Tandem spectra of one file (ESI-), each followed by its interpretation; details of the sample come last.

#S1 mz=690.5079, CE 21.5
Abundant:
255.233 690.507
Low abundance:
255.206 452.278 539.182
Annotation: Likely formula C37H74NO8P ([M-H]-, ion C37H73NO8P-). Likely class: Glycerophospholipids. (p = 0.99). RT = 891 s.
Fragment ions: 690.507: C37H73NO8P- precursor | 255.233: C16H31O2-

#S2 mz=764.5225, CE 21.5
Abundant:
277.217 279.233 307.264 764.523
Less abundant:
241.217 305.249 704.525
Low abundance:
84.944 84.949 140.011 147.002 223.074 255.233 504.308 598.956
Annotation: PE 38:5, C43H76NO8P, [M-H]-; phosphatidylethanolamine by its class-specific fragments. Only the total of carbons and double bonds is known. RT = 762 s.
Fragment ions: 764.523: C43H75NO8P- precursor | 504.308: C25H47NO7P- | 307.264: C20H35O2- | 305.249: C20H33O2- | 279.233: C18H31O2- | 277.217: C18H29O2- | 241.217: C15H29O2-

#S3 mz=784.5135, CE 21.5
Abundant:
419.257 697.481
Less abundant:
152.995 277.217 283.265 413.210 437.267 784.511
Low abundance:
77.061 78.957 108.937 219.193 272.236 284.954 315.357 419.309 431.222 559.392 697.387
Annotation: The ion is C42H75NO10P-. Likely class: Glycerophospholipids. (p = 1.00). RT = 765 s.
Fragment ions: 784.511: C42H75NO10P- precursor | 697.481: C39H70O8P- loss of C3H5NO2 | 437.267: C21H42O7P- | 431.222: C28H31O4- | 419.257: C21H40O6P- | 413.210: C21H34O6P- | 283.265: C18H35O2- | 277.217: C18H29O2- | 152.995: C3H6O5P-

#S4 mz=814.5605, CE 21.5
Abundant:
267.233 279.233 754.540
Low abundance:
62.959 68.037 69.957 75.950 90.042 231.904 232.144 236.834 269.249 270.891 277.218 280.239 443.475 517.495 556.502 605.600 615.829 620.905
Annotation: [M+HCOO]- of PC 17:1_18:2, C43H80NO8P (rule-based lipid annotation). RT = 713 s.
Fragment ions: 754.540: C42H77NO8P- loss of C2H4O2 | 279.233: C18H31O2- | 277.218: C18H29O2- | 269.249: C17H33O2- | 267.233: C17H31O2-

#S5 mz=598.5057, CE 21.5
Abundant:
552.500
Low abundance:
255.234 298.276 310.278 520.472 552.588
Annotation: The ion is C35H68NO6-. Likely class: Sphingolipids. (p = 1.00). RT = 737 s.
Fragment ions: 552.500: C34H66NO4- loss of CH2O2

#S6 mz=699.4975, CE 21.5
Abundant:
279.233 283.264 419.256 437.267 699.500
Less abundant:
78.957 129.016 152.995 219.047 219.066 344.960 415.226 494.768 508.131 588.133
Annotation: Lipid: PA 18:0_18:2 (C39H73O8P, [M-H]-). Double-bond positions are not determined. RT = 934 s.
Fragment ions: 699.500: C39H72O8P- precursor | 437.267: C21H42O7P- | 419.256: C21H40O6P- | 415.226: C21H36O6P- | 283.264: C18H35O2- | 279.233: C18H31O2- | 219.066: C12H11O4- | 152.995: C3H6O5P-

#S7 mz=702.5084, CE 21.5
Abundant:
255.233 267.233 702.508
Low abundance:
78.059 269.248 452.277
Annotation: [M-H]- of PE 16:0_17:1, C38H74NO8P (rule-based lipid annotation). RT = 859 s.
Fragment ions: 702.508: C38H73NO8P- precursor | 452.277: C21H43NO7P- | 267.233: C17H31O2- | 255.233: C16H31O2-

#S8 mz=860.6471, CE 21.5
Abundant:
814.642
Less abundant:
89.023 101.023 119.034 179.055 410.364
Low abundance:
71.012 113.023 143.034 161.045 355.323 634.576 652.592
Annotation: The ion is C47H90NO12-. Likely class: Sphingolipids. (p = 0.99). RT = 1016 s.
Fragment ions: 814.642: C46H88NO10- loss of CH2O2 | 410.364: C25H48NO3- | 179.055: C6H11O6- | 161.045: C6H9O5-

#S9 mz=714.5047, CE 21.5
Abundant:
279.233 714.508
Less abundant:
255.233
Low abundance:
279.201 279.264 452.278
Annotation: Likely formula C39H74NO8P ([M-H]-, ion C39H73NO8P-). Likely class: Glycerophospholipids. (p = 0.97). RT = 1021 s.
Fragment ions: 714.508: C39H73NO8P- precursor | 452.278: C21H43NO7P- | 279.233: C18H31O2- | 255.233: C16H31O2-

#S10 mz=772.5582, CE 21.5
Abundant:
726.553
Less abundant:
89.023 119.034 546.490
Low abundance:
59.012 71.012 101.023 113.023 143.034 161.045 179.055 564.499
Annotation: The ion is C42H78NO11-. Likely class: Sphingolipids. (p = 0.98). RT = 709 s.
Fragment ions: 726.553: C41H76NO9- loss of CH2O2 | 564.499: C35H66NO4- | 546.490: C35H64NO3- | 179.055: C6H11O6-

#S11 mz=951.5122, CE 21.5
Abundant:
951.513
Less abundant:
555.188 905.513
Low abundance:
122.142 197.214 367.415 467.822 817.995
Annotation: Not annotated. RT = 853 s

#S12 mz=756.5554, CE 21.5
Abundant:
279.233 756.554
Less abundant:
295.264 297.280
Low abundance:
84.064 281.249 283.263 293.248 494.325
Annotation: [M-H]- of PE 18:2_19:0, C42H80NO8P (rule-based lipid annotation). RT = 993 s.
Fragment ions: 756.554: C42H79NO8P- precursor | 494.325: C24H49NO7P- | 297.280: C19H37O2- | 295.264: C19H35O2- | 293.248: C19H33O2- | 281.249: C18H33O2- | 279.233: C18H31O2-

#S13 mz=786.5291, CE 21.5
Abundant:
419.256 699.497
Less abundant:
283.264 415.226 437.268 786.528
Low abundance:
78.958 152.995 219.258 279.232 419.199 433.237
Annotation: Likely formula C42H78NO10P ([M-H]-, ion C42H77NO10P-). Likely class: Glycerophospholipids. (p = 1.00). RT = 843 s.
Fragment ions: 786.528: C42H77NO10P- precursor | 699.497: C39H72O8P- loss of C3H5NO2 | 437.268: C21H42O7P- | 419.256: C21H40O6P- | 415.226: C21H36O6P- | 283.264: C18H35O2- | 279.232: C18H31O2-

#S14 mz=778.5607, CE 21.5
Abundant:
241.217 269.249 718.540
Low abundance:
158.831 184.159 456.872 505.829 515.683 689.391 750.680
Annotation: Level 3: PC 15:0_17:0 | C40H80NO8P | [M+HCOO]-. The spectrum gives chain length, not branching or attachment site. RT = 821 s.
Fragment ions: 718.540: C39H77NO8P- loss of C2H4O2 | 269.249: C17H33O2- | 241.217: C15H29O2-

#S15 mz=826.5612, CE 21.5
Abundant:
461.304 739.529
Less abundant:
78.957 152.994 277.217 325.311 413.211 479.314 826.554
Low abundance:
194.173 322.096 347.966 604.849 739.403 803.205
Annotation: Likely formula C45H82NO10P ([M-H]-, ion C45H81NO10P-). Likely class: Glycerophospholipids. (p = 0.99). RT = 955 s.
Fragment ions: 826.554: C45H81NO10P- precursor | 739.529: C42H76O8P- loss of C3H5NO2 | 479.314: C24H48O7P- | 461.304: C24H46O6P- | 413.211: C21H34O6P- | 325.311: C21H41O2- | 277.217: C18H29O2-

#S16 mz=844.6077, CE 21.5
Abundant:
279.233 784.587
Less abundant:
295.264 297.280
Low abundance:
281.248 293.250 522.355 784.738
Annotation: [M+HCOO]- of PC 37:2, C45H86NO8P (rule-based lipid annotation). Only the total of carbons and double bonds is known. RT = 959 s.
Fragment ions: 784.587: C44H83NO8P- loss of C2H4O2 | 522.355: C26H53NO7P- | 297.280: C19H37O2- | 295.264: C19H35O2- | 281.248: C18H33O2- | 279.233: C18H31O2-

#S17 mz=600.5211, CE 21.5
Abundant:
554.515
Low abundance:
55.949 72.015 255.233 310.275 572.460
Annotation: The ion is C35H70NO6-. Likely class: Sphingolipids. (p = 1.00). RT = 794 s.
Fragment ions: 554.515: C34H68NO4- loss of CH2O2 | 310.275: C19H36NO2- | 255.233: C16H31O2-

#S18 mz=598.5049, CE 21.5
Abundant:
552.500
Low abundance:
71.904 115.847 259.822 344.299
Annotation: The ion is C35H68NO6-. Likely class: Sphingolipids. (p = 0.94). RT = 808 s.
Fragment ions: 552.500: C34H66NO4- loss of CH2O2

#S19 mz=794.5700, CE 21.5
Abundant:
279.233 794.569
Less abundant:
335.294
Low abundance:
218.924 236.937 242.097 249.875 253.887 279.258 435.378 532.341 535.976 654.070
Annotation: Lipid PE 40:4 (C45H82NO8P, [M-H]-); chains and positions are not fixed. (p = 0.98). RT = 962 s.
Fragment ions: 794.569: C45H81NO8P- precursor | 532.341: C27H51NO7P- | 335.294: C22H39O2- | 279.233: C18H31O2-

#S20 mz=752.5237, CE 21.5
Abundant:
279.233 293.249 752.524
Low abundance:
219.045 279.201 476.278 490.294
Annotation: Likely formula C42H76NO8P ([M-H]-, ion C42H75NO8P-). Likely class: Glycerophospholipids. (p = 1.00). RT = 769 s.
Fragment ions: 752.524: C42H75NO8P- precursor | 490.294: C24H45NO7P- | 476.278: C23H43NO7P- | 293.249: C19H33O2- | 279.233: C18H31O2-

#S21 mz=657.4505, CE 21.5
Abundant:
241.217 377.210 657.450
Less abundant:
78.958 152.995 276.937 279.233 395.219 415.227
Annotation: PA 15:0_18:2, C36H67O8P, [M-H]-; phosphatidic acid by its class-specific fragments. RT = 714 s.
Fragment ions: 657.450: C36H66O8P- precursor | 395.219: C18H36O7P- | 377.210: C18H34O6P- | 279.233: C18H31O2- | 241.217: C15H29O2-

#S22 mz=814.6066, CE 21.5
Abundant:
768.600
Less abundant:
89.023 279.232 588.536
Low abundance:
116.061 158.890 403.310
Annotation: The ion is C45H84NO11-. Likely class: Sphingolipids. (p = 1.00). RT = 934 s.
Fragment ions: 768.600: C44H82NO9- loss of CH2O2 | 588.536: C38H70NO3-

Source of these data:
Species: Solanum lycopersicum
Instrument: Thermo Q Exactive Plus Orbitrap
Material: roots
Treatment: control (no waterlogging)
Extract: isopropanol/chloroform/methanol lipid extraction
Strain: Moneymaker
Method: C30 reversed phase, negative mode
Project: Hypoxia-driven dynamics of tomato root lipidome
